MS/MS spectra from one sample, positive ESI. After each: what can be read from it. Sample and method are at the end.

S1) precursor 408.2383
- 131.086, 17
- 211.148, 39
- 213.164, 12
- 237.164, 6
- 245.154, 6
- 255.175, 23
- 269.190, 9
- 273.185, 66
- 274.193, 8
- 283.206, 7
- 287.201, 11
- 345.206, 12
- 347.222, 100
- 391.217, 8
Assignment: Likely formula C22H30O6 ([M+NH4]+, ion C22H34NO6+). It comes off at 444 s.
Peak assignments: 347.222: C21H31O4+ (CH3NO2 lost); 345.206: C21H29O4+ (CH5NO2 lost); 287.201: C19H27O2+ (C3H7NO4 lost); 283.206: C20H27O+ (C2H7NO5 lost); 273.185: C18H25O2+ (C4H9NO4 lost); 269.190: C19H25O+ (C3H9NO5 lost); 255.175: C18H23O+ (C4H11NO5 lost); 245.154: C16H21O2+ (C6H13NO4 lost); 213.164: C16H21+ (C6H13NO6 lost); 211.148: C16H19+ (C6H15NO6 lost); 131.086: C10H11+

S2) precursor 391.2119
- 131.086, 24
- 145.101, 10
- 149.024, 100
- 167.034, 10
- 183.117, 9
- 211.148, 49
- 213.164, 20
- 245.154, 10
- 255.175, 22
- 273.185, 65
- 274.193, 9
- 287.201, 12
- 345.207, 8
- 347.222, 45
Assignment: The ion is C22H31O6+. It comes off at 444 s.
Peak assignments: 347.222: C21H31O4+ (CO2 lost); 345.207: C21H29O4+ (CH2O2 lost); 287.201: C19H27O2+ (C3H4O4 lost); 273.185: C18H25O2+ (C4H6O4 lost); 255.175: C18H23O+ (C4H8O5 lost); 245.154: C16H21O2+ (C6H10O4 lost); 213.164: C16H21+ (C6H10O6 lost); 211.148: C16H19+ (C6H12O6 lost); 183.117: C14H15+; 167.034: C8H7O4+; 149.024: C8H5O3+; 145.101: C11H13+; 131.086: C10H11+

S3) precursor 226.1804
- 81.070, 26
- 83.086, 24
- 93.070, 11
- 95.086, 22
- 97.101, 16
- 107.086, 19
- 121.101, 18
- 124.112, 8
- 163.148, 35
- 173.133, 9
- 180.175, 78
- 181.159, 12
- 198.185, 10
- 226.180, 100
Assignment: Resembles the [M+H-H2O]+ spectrum of Brassylic acid (O=C(O)CCCCCCCCCCCC(=O)O, m/z 227.1642); the precursor differs by +HN -O. That gives C13H24NO2+. Most simply O replaced by NH (such as acid to amide), position undetermined. Treat the relationship as a lead only. It comes off at 445 s.
Peak assignments: 226.180: C13H24NO2+ precursor; 181.159: C12H21O+ (CH3NO lost); 180.175: C12H22N+ (CH2O2 lost); 173.133: C13H17+ (2 H2O + NH3 lost); 163.148: C12H19+ (CH5NO2 lost); 124.112: C8H14N+ (C5H10O2 lost); 121.101: C9H13+ (C4H11NO2 lost); 107.086: C8H11+ (C5H13NO2 lost); 97.101: C7H13+ (C6H11NO2 lost); 95.086: C7H11+ (C6H13NO2 lost); 93.070: C7H9+ (C6H15NO2 lost); 83.086: C6H11+ (C7H13NO2 lost); 81.070: C6H9+ (C7H15NO2 lost)

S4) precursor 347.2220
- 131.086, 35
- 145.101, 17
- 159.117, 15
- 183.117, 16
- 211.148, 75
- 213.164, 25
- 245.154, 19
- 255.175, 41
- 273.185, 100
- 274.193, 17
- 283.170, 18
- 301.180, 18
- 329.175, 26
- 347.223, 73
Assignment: The ion is C21H31O4+. Possibly an in-source product of S1. It comes off at 445 s.
Peak assignments: 347.223: C21H31O4+ precursor; 301.180: C19H25O3+ (C2H6O lost); 283.170: C19H23O2+ (C2H8O2 lost); 274.193: C18H26O2+•; 273.185: C18H25O2+ (C3H6O2 lost); 255.175: C18H23O+ (C3H8O3 lost); 245.154: C16H21O2+ (C5H10O2 lost); 213.164: C16H21+ (C5H10O4 lost); 211.148: C16H19+ (C5H12O4 lost); 183.117: C14H15+ (C7H16O4 lost); 159.117: C12H15+ (C9H16O4 lost); 145.101: C11H13+; 131.086: C10H11+

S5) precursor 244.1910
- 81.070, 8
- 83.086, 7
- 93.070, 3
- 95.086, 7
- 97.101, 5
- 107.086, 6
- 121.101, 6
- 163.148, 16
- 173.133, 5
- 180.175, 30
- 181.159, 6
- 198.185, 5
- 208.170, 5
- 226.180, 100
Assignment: Likely formula C13H25NO3 ([M+H]+, ion C13H26NO3+). Likely class: Fatty Acyls. It comes off at 446 s.
Peak assignments: 226.180: C13H24NO2+ (H2O lost); 208.170: C13H22NO+ (2 H2O lost); 198.185: C12H24NO+ (CH2O2 lost); 181.159: C12H21O+ (CH5NO2 lost); 180.175: C12H22N+ (CH2O2 + H2O lost); 173.133: C13H17+ (H9NO3 lost); 163.148: C12H19+ (CH7NO3 lost); 121.101: C9H13+ (C4H13NO3 lost); 107.086: C8H11+ (C5H15NO3 lost); 97.101: C7H13+ (C6H13NO3 lost); 95.086: C7H11+ (C6H15NO3 lost); 83.086: C6H11+ (C7H15NO3 lost); 81.070: C6H9+ (C7H17NO3 lost)
Possible structures for C13H25NO3 [M+H]+ (probability): 13-amino-13-oxotridecanoic acid, NC(=O)CCCCCCCCCCCC(=O)O (in silico) 0.21; not listed 0.79

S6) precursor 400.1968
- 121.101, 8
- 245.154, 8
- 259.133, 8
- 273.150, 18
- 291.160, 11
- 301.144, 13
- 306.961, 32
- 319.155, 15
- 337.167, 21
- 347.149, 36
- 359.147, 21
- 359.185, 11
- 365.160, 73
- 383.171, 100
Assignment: Likely formula C19H26O8 ([M+NH4]+, ion C19H30NO8+). It comes off at 451 s.
Peak assignments: 383.171: C19H27O8+ (NH3 lost); 365.160: C19H25O7+ (H2O + NH3 lost); 347.149: C19H23O6+ (2 H2O + NH3 lost); 319.155: C18H23O5+ (CH7NO3 lost); 301.144: C18H21O4+ (CH9NO4 lost); 291.160: C17H23O4+ (C2H7NO4 lost); 259.133: C16H19O3+ (C3H11NO5 lost); 245.154: C16H21O2+ (C3H9NO6 lost); 121.101: C9H13+

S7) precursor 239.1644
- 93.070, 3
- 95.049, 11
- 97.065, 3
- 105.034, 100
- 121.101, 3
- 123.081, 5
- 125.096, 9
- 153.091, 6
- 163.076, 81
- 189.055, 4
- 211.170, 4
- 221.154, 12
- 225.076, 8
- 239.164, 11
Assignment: The ion is C14H23O3+. It comes off at 452 s.
Peak assignments: 239.164: C14H23O3+ precursor; 221.154: C14H21O2+ (H2O lost); 211.170: C13H23O2+ (CO lost); 153.091: C9H13O2+ (C5H10O lost); 125.096: C8H13O+ (C6H10O2 lost); 123.081: C8H11O+ (C6H12O2 lost); 105.034: C7H5O+ (C7H18O2 lost); 95.049: C6H7O+ (C8H16O2 lost)

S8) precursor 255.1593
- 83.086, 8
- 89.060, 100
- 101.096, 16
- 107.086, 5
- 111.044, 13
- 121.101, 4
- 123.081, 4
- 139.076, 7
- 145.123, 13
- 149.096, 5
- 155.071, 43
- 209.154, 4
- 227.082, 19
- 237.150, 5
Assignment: Best ion formula, uncertain: C14H23O4+. It comes off at 452 s.
Peak assignments: 209.154: C13H21O2+ (CH2O2 lost); 155.071: C8H11O3+ (C6H12O lost); 149.096: C10H13O+ (C4H10O3 lost); 145.123: C8H17O2+ (C6H6O2 lost); 139.076: C8H11O2+ (C6H12O2 lost); 121.101: C9H13+ (C5H10O4 lost); 111.044: C6H7O2+ (C8H16O2 lost); 107.086: C8H11+ (C6H12O4 lost); 101.096: C6H13O+ (C8H10O3 lost); 83.086: C6H11+ (C8H12O4 lost)

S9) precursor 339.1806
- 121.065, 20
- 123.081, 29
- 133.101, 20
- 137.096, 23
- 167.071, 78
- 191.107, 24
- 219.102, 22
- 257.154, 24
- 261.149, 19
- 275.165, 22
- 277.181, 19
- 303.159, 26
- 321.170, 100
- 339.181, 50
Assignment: Likely formula C18H26O6 ([M+H]+, ion C18H27O6+). It comes off at 453 s.
Peak assignments: 339.181: C18H27O6+ precursor; 321.170: C18H25O5+ (H2O lost); 303.159: C18H23O4+ (2 H2O lost); 277.181: C17H25O3+ (CH2O3 lost); 275.165: C17H23O3+ (CH2O2 + H2O lost); 261.149: C16H21O3+ (C2H6O3 lost); 257.154: C17H21O2+ (CH6O4 lost); 219.102: C13H15O3+ (C5H12O3 lost); 191.107: C12H15O2+ (C6H12O4 lost); 167.071: C9H11O3+ (C9H16O3 lost); 137.096: C9H13O+; 133.101: C10H13+; 123.081: C8H11O+; 121.065: C8H9O+

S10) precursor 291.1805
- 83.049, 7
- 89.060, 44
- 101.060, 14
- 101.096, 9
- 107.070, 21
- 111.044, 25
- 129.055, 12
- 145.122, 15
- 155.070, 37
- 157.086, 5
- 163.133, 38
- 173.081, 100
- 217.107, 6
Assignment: Likely formula C14H26O6 ([M+H]+, ion C14H27O6+). It comes off at 454 s.
Peak assignments: 217.107: C10H17O5+ (C4H10O lost); 173.081: C8H13O4+ (C6H14O2 lost); 163.133: C8H19O3+ (C6H8O3 lost); 157.086: C8H13O3+ (C6H14O3 lost); 155.070: C8H11O3+ (C6H16O3 lost); 145.122: C8H17O2+ (C6H10O4 lost); 129.055: C6H9O3+ (C8H18O3 lost); 111.044: C6H7O2+ (C8H20O4 lost); 107.070: C4H11O3+ (C10H16O3 lost); 101.096: C6H13O+ (C8H14O5 lost); 101.060: C5H9O2+ (C9H18O4 lost); 89.060: C4H9O2+; 83.049: C5H7O+
Possible structures for C14H26O6 [M+H]+ (probability): 6-[2-(2-butoxyethoxy)ethoxy]-6-oxohexanoic acid, CCCCOCCOCCOC(=O)CCCCC(=O)O 0.46; not listed 0.54

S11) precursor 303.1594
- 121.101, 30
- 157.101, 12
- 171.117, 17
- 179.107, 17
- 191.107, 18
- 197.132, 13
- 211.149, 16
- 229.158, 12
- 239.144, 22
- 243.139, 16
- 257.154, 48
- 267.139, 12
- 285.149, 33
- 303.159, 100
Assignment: The ion is C18H23O4+. It comes off at 458 s.
Peak assignments: 303.159: C18H23O4+ precursor; 285.149: C18H21O3+ (H2O lost); 267.139: C18H19O2+ (2 H2O lost); 257.154: C17H21O2+ (CH2O2 lost); 243.139: C16H19O2+ (C2H4O2 lost); 239.144: C17H19O+ (CH2O2 + H2O lost); 229.158: C16H21O+ (C2H2O3 lost); 211.149: C16H19+ (C2H4O4 lost); 197.132: C15H17+ (C3H6O4 lost); 191.107: C12H15O2+ (C6H8O2 lost); 179.107: C11H15O2+ (C7H8O2 lost); 171.117: C13H15+ (C5H8O4 lost); 157.101: C12H13+ (C6H10O4 lost); 121.101: C9H13+ (C9H10O4 lost)

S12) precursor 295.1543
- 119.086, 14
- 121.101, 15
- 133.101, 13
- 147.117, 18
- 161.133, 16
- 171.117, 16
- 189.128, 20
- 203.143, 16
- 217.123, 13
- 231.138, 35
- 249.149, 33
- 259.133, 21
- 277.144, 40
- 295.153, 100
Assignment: Likely formula C16H22O5 ([M+H]+, ion C16H23O5+). It comes off at 461 s.
Peak assignments: 295.153: C16H23O5+ precursor; 277.144: C16H21O4+ (H2O lost); 259.133: C16H19O3+ (2 H2O lost); 249.149: C15H21O3+ (CH2O2 lost); 231.138: C15H19O2+ (CH2O2 + H2O lost); 217.123: C14H17O2+ (C2H6O3 lost); 203.143: C14H19O+ (C2H4O4 lost); 189.128: C13H17O+ (C3H6O4 lost); 171.117: C13H15+ (C3H8O5 lost); 161.133: C12H17+ (C4H6O5 lost); 147.117: C11H15+ (C5H8O5 lost); 133.101: C10H13+ (C6H10O5 lost); 121.101: C9H13+ (C7H10O5 lost); 119.086: C9H11+ (C7H12O5 lost)

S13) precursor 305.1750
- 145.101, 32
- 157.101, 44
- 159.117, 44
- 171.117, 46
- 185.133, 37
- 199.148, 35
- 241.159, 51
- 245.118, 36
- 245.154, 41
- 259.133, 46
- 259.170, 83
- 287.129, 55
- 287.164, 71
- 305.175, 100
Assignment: The ion is C18H25O4+. It comes off at 463 s.
Peak assignments: 305.175: C18H25O4+ precursor; 287.164: C18H23O3+ (H2O lost); 259.170: C17H23O2+ (CH2O2 lost); 259.133: C16H19O3+ (C2H6O lost); 245.154: C16H21O2+ (C2H4O2 lost); 245.118: C15H17O3+ (C3H8O lost); 241.159: C17H21O+ (CH2O2 + H2O lost); 199.148: C15H19+ (C3H6O4 lost); 185.133: C14H17+ (C4H8O4 lost); 171.117: C13H15+ (C5H10O4 lost); 159.117: C12H15+ (C6H10O4 lost); 157.101: C12H13+ (C6H12O4 lost); 145.101: C11H13+ (C7H12O4 lost)

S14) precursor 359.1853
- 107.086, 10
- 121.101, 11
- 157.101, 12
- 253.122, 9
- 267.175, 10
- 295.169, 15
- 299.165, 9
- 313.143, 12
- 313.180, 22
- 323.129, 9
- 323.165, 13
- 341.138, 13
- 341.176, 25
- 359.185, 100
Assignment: The ion is C21H27O5+. It comes off at 463 s.
Peak assignments: 359.185: C21H27O5+ precursor; 341.176: C21H25O4+ (H2O lost); 323.165: C21H23O3+ (2 H2O lost); 313.180: C20H25O3+ (CH2O2 lost); 313.143: C19H21O4+ (C2H6O lost); 299.165: C19H23O3+ (C2H4O2 lost); 295.169: C20H23O2+ (CH2O2 + H2O lost); 267.175: C19H23O+ (C2H4O4 lost); 253.122: C17H17O2+ (C4H10O3 lost); 157.101: C12H13+; 121.101: C9H13+; 107.086: C8H11+

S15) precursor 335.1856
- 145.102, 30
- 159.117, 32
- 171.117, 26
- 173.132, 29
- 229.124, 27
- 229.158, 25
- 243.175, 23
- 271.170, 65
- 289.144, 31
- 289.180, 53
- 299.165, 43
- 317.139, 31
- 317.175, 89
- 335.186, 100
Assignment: The ion is C19H27O5+. It comes off at 471 s.
Peak assignments: 335.186: C19H27O5+ precursor; 317.175: C19H25O4+ (H2O lost); 299.165: C19H23O3+ (2 H2O lost); 289.180: C18H25O3+ (CH2O2 lost); 289.144: C17H21O4+ (C2H6O lost); 271.170: C18H23O2+ (CH2O2 + H2O lost); 243.175: C17H23O+ (C2H4O4 lost); 229.158: C16H21O+ (C3H6O4 lost); 229.124: C15H17O2+ (C4H10O3 lost); 173.132: C13H17+ (C6H10O5 lost); 171.117: C13H15+ (C6H12O5 lost); 159.117: C12H15+ (C7H12O5 lost); 145.102: C11H13+ (C8H14O5 lost)

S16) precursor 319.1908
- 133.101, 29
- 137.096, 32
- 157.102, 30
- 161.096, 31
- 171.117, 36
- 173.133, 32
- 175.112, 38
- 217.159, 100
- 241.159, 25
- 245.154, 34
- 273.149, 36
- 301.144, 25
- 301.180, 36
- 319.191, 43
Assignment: The ion is C19H27O4+. It comes off at 471 s.
Peak assignments: 319.191: C19H27O4+ precursor; 301.180: C19H25O3+ (H2O lost); 273.149: C17H21O3+ (C2H6O lost); 245.154: C16H21O2+ (C3H6O2 lost); 241.159: C17H21O+ (C2H6O3 lost); 217.159: C15H21O+ (C4H6O3 lost); 175.112: C12H15O+ (C7H12O3 lost); 173.133: C13H17+ (C6H10O4 lost); 171.117: C13H15+ (C6H12O4 lost); 161.096: C11H13O+ (C8H14O3 lost); 157.102: C12H13+ (C7H14O4 lost); 137.096: C9H13O+ (C10H14O3 lost); 133.101: C10H13+ (C9H14O4 lost)

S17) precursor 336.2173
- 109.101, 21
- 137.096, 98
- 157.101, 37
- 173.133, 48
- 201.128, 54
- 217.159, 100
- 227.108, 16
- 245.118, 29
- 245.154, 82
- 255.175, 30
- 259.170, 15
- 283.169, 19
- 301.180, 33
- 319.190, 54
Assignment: Likely formula C19H26O4 ([M+NH4]+, ion C19H30NO4+). It comes off at 472 s.
Peak assignments: 319.190: C19H27O4+ (NH3 lost); 301.180: C19H25O3+ (H2O + NH3 lost); 283.169: C19H23O2+ (2 H2O + NH3 lost); 259.170: C17H23O2+ (C2H7NO2 lost); 255.175: C18H23O+ (CH7NO3 lost); 245.154: C16H21O2+ (C3H9NO2 lost); 217.159: C15H21O+ (C4H9NO3 lost); 201.128: C14H17O+ (C5H13NO3 lost); 173.133: C13H17+ (C6H13NO4 lost); 157.101: C12H13+ (C7H17NO4 lost); 137.096: C9H13O+ (C10H17NO3 lost); 109.101: C8H13+

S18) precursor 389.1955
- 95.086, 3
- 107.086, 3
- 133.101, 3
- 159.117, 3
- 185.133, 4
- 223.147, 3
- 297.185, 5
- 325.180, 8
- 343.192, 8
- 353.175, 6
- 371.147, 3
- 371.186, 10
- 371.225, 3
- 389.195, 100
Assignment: Best ion formula, uncertain: C22H29O6+. It comes off at 478 s.
Peak assignments: 389.195: C22H29O6+ precursor; 371.186: C22H27O5+ (H2O lost); 353.175: C22H25O4+ (2 H2O lost); 343.192: C21H27O4+ (CH2O2 lost); 325.180: C21H25O3+ (CH2O2 + H2O lost); 297.185: C20H25O2+ (C2H4O4 lost); 185.133: C14H17+; 159.117: C12H15+; 133.101: C10H13+; 107.086: C8H11+; 95.086: C7H11+

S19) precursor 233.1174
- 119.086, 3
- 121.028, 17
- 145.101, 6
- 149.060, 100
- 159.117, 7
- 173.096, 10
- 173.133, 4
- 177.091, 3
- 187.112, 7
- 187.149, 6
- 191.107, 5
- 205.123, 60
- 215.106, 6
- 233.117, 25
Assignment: The ion is C14H17O3+. Likely class: Organooxygen compounds. It comes off at 484 s.
Peak assignments: 233.117: C14H17O3+ precursor; 205.123: C13H17O2+ (CO lost); 191.107: C12H15O2+ (C2H2O lost); 187.112: C13H15O+ (CH2O2 lost); 173.096: C12H13O+ (C2H4O2 lost); 159.117: C12H15+ (C2H2O3 lost); 149.060: C9H9O2+ (C5H8O lost); 145.101: C11H13+ (C3H4O3 lost); 121.028: C7H5O2+ (C7H12O lost)

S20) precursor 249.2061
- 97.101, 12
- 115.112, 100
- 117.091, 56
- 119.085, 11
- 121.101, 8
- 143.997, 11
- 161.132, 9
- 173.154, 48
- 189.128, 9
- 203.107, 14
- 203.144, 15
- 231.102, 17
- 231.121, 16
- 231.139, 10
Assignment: Likely formula C13H28O4 ([M+H]+, ion C13H29O4+). Likely class: Organooxygen compounds. It comes off at 485 s.
Peak assignments: 173.154: C10H21O2+ (C3H8O2 lost); 161.132: C12H17+ (CH12O4 lost); 121.101: C9H13+ (C4H16O4 lost); 119.085: C9H11+ (C4H18O4 lost); 117.091: C6H13O2+ (C7H16O2 lost); 115.112: C7H15O+ (C6H14O3 lost); 97.101: C7H13+ (C6H16O4 lost)

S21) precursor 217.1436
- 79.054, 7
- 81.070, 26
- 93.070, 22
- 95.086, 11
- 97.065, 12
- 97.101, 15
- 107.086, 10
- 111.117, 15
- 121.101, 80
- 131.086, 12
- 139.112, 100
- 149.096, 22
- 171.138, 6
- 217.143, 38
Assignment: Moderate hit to 10-Methoxy-10-oxodecanoic acid, COC(=O)CCCCCCCCC(=O)O; C11H20O4 as [M+H]+. The formula is firmer than the structure. Compound class: Hydroxy acids and derivatives. It comes off at 485 s.
Peak assignments: 217.143: C11H21O4+ precursor; 171.138: C10H19O2+ (CH2O2 lost); 149.096: C10H13O+ (CH8O3 lost); 139.112: C9H15O+ (C2H6O3 lost); 131.086: C10H11+ (CH10O4 lost); 121.101: C9H13+ (C2H8O4 lost); 111.117: C8H15+ (C3H6O4 lost); 107.086: C8H11+ (C3H10O4 lost); 97.101: C7H13+ (C4H8O4 lost); 97.065: C6H9O+ (C5H12O3 lost); 95.086: C7H11+ (C4H10O4 lost); 93.070: C7H9+ (C4H12O4 lost); 81.070: C6H9+ (C5H12O4 lost); 79.054: C6H7+ (C5H14O4 lost)

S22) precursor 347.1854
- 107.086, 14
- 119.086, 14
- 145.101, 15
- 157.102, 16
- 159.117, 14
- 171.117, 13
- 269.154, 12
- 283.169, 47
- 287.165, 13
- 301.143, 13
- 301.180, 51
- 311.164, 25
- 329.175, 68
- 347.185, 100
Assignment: The ion is C20H27O5+. It comes off at 488 s.
Peak assignments: 347.185: C20H27O5+ precursor; 329.175: C20H25O4+ (H2O lost); 311.164: C20H23O3+ (2 H2O lost); 301.180: C19H25O3+ (CH2O2 lost); 301.143: C18H21O4+ (C2H6O lost); 287.165: C18H23O3+ (C2H4O2 lost); 283.169: C19H23O2+ (CH2O2 + H2O lost); 269.154: C18H21O2+ (C2H6O3 lost); 171.117: C13H15+ (C7H12O5 lost); 159.117: C12H15+ (C8H12O5 lost); 157.102: C12H13+ (C8H14O5 lost); 145.101: C11H13+; 119.086: C9H11+; 107.086: C8H11+

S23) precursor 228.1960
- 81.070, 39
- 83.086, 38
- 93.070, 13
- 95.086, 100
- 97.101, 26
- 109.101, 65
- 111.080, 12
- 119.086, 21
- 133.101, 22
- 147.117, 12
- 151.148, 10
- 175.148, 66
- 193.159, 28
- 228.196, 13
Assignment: The ion is C13H26NO2+. It comes off at 489 s.
Peak assignments: 228.196: C13H26NO2+ precursor; 193.159: C13H21O+ (H2O + NH3 lost); 175.148: C13H19+ (2 H2O + NH3 lost); 151.148: C11H19+ (C2H7NO2 lost); 147.117: C11H15+ (C2H11NO2 lost); 133.101: C10H13+ (C3H13NO2 lost); 119.086: C9H11+ (C4H15NO2 lost); 111.080: C7H11O+ (C6H15NO lost); 109.101: C8H13+ (C5H13NO2 lost); 97.101: C7H13+ (C6H13NO2 lost); 95.086: C7H11+ (C6H15NO2 lost); 93.070: C7H9+ (C6H17NO2 lost); 83.086: C6H11+ (C7H15NO2 lost); 81.070: C6H9+ (C7H17NO2 lost)

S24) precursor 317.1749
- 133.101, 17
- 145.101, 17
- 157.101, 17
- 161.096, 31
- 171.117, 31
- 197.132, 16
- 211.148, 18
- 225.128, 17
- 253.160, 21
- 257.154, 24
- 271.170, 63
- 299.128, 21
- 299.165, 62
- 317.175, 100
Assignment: The ion is C19H25O4+. It comes off at 491 s.
Peak assignments: 317.175: C19H25O4+ precursor; 299.165: C19H23O3+ (H2O lost); 271.170: C18H23O2+ (CH2O2 lost); 257.154: C17H21O2+ (C2H4O2 lost); 253.160: C18H21O+ (CH2O2 + H2O lost); 225.128: C16H17O+ (C3H8O3 lost); 211.148: C16H19+ (C3H6O4 lost); 197.132: C15H17+ (C4H8O4 lost); 171.117: C13H15+ (C6H10O4 lost); 161.096: C11H13O+ (C8H12O3 lost); 157.101: C12H13+ (C7H12O4 lost); 145.101: C11H13+ (C8H12O4 lost); 133.101: C10H13+ (C9H12O4 lost)

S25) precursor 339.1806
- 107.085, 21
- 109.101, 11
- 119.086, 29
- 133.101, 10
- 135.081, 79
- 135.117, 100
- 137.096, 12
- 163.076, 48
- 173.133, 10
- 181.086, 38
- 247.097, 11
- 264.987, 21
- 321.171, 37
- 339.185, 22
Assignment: The ion is C18H27O6+. It comes off at 492 s.
Peak assignments: 321.171: C18H25O5+ (H2O lost); 181.086: C10H13O3+ (C8H14O3 lost); 173.133: C13H17+ (C5H10O6 lost); 163.076: C10H11O2+ (C8H16O4 lost); 137.096: C9H13O+; 135.117: C10H15+; 135.081: C9H11O+; 133.101: C10H13+; 119.086: C9H11+; 109.101: C8H13+; 107.085: C8H11+

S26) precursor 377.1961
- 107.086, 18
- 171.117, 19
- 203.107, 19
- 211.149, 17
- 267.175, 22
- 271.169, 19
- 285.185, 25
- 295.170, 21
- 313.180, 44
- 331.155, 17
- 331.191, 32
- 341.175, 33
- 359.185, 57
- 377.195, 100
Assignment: Likely formula C21H28O6 ([M+H]+, ion C21H29O6+). It comes off at 494 s.
Peak assignments: 377.195: C21H29O6+ precursor; 359.185: C21H27O5+ (H2O lost); 341.175: C21H25O4+ (2 H2O lost); 331.191: C20H27O4+ (CH2O2 lost); 331.155: C19H23O5+ (C2H6O lost); 313.180: C20H25O3+ (CH2O2 + H2O lost); 295.170: C20H23O2+ (CH6O4 lost); 285.185: C19H25O2+ (C2H4O4 lost); 271.169: C18H23O2+ (C3H6O4 lost); 267.175: C19H23O+ (C2H6O5 lost); 203.107: C13H15O2+ (C8H14O4 lost); 171.117: C13H15+; 107.086: C8H11+

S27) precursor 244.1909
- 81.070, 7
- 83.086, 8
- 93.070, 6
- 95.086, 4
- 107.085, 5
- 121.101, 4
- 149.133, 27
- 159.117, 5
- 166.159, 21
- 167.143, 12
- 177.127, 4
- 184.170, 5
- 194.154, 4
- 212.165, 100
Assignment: Likely formula C13H25NO3 ([M+H]+, ion C13H26NO3+). Likely class: Fatty Acyls. It comes off at 500 s.
Peak assignments: 212.165: C12H22NO2+ (CH4O lost); 194.154: C12H20NO+ (CH6O2 lost); 184.170: C11H22NO+ (C2H4O2 lost); 177.127: C12H17O+ (CH9NO2 lost); 167.143: C11H19O+ (C2H7NO2 lost); 166.159: C11H20N+ (C2H6O3 lost); 159.117: C12H15+ (CH11NO3 lost); 149.133: C11H17+ (C2H9NO3 lost); 107.085: C8H11+ (C5H15NO3 lost); 93.070: C7H9+ (C6H17NO3 lost); 83.086: C6H11+ (C7H15NO3 lost); 81.070: C6H9+ (C7H17NO3 lost)

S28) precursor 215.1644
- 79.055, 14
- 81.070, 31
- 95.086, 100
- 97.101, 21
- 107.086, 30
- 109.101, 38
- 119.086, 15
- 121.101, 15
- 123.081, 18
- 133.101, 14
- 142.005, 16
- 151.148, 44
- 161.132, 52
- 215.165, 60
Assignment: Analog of 3-Hydroxydecanoic acid (CCCCCCCC(O)CC(=O)O); mass difference +26.0157, +C2H2. Ion C12H23O3+, neutral C12H22O3. The formula is firmer than the structure. It comes off at 506 s.
Peak assignments: 215.165: C12H23O3+ precursor; 161.132: C12H17+ (3 H2O lost); 133.101: C10H13+ (C2H10O3 lost); 121.101: C9H13+ (C3H10O3 lost); 119.086: C9H11+ (C3H12O3 lost); 109.101: C8H13+ (C4H10O3 lost); 107.086: C8H11+ (C4H12O3 lost); 97.101: C7H13+ (C5H10O3 lost); 95.086: C7H11+ (C5H12O3 lost); 81.070: C6H9+ (C6H14O3 lost); 79.055: C6H7+ (C6H16O3 lost)

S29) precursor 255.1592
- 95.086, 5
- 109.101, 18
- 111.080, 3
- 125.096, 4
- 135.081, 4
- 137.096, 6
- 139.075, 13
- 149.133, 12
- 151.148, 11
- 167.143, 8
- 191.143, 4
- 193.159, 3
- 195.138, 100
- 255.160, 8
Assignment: The ion is C14H23O4+. It comes off at 507 s.
Peak assignments: 255.160: C14H23O4+ precursor; 195.138: C12H19O2+ (C2H4O2 lost); 191.143: C13H19O+ (CH2O2 + H2O lost); 167.143: C11H19O+ (C3H4O3 lost); 151.148: C11H19+ (C3H4O4 lost); 149.133: C11H17+ (C3H6O4 lost); 139.075: C8H11O2+ (C6H12O2 lost); 137.096: C9H13O+ (C5H10O3 lost); 125.096: C8H13O+ (C6H10O3 lost); 109.101: C8H13+ (C6H10O4 lost); 95.086: C7H11+ (C7H12O4 lost)

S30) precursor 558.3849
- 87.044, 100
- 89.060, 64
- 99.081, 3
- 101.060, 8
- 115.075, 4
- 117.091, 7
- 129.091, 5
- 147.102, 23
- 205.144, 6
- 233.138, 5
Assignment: Likely formula C26H52O11 ([M+NH4]+, ion C26H56NO11+). Likely class: Organooxygen compounds. It comes off at 512 s.
Peak assignments: 233.138: C11H21O5+; 205.144: C10H21O4+; 147.102: C7H15O3+; 129.091: C7H13O2+; 117.091: C6H13O2+; 101.060: C5H9O2+; 89.060: C4H9O2+; 87.044: C4H7O2+

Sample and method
Source given for the study: environmental samples
Acquired on: Q Exactive
Extract: solid phase extraction (PPL), methanol
Method: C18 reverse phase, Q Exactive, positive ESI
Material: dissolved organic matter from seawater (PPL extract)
Project: Lab ETNP 2017 and 2018
